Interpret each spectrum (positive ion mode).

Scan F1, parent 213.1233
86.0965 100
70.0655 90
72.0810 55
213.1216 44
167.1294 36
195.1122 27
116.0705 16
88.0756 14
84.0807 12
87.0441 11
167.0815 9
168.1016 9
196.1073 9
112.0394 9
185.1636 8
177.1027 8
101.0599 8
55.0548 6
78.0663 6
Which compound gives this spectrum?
Ion formula C10H17N2O3+; adduct and structure open. Estimated probability 0.99. RT 0.5 min.

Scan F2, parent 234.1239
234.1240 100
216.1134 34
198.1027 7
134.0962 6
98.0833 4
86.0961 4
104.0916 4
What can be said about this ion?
Ion C12H16N3O2+, likely [M+H]+ of C12H15N3O2; structure open. Estimated probability 0.83. RT 2.3 min.

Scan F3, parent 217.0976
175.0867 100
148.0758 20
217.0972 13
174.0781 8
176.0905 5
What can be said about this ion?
Level 4: C12H12N2O2 | [M+H]+. RT 2.8 min.

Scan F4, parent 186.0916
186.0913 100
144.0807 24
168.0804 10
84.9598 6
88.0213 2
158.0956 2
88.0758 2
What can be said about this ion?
Ion C12H12NO+, likely [M+H]+ of C12H11NO; structure open. Estimated probability 0.89. RT 3.3 min.
Possible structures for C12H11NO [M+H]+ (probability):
N-acetyl-2-naphthylamine, CC(=O)Nc1ccc2ccccc2c1, p=0.06
N-naphthalen-1-ylacetamide, CC(=O)Nc1cccc2ccccc12, p=0.05
not listed, p=0.89

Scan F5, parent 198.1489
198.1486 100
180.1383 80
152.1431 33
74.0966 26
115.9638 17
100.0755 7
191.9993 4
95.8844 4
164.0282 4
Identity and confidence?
Ion formula C11H20NO2+; adduct and structure open. Estimated probability 0.99. RT 3.4 min.

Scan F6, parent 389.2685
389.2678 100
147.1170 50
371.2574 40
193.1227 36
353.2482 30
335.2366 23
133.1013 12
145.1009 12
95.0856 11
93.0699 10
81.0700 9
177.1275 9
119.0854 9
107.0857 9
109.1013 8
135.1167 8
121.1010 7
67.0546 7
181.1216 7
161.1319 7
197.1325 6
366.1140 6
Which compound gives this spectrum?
Level 3: related to the [M+H-H2O]+ ion of Deoxycholic acid, CC(CCC(=O)O)C1CCC2C3CCC4CC(O)CCC4(C)C3CC(O)C12C, with +O -H2 (+13.9793 Da). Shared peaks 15, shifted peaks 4. Ion formula C24H37O4+. The scaffold is a hypothesis. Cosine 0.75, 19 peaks. RT 4.9 min.

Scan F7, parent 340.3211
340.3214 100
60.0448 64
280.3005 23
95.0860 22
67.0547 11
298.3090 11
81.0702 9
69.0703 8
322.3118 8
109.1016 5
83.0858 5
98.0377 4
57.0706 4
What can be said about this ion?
Ion formula C21H42NO2+; adduct and structure open. Class: Carboxylic acids and derivatives. Estimated probability 1.00. RT 7.3 min.

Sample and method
Organism: Rattus norvegicus
Acquired on: Q Exactive
Preparation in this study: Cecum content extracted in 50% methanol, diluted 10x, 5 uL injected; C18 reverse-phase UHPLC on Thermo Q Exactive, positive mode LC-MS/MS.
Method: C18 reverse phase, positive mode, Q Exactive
Setting: site MI
Material: cecum
Extract: 50% MeOH
Study: CMI - SEED - Cecum Metabolomics
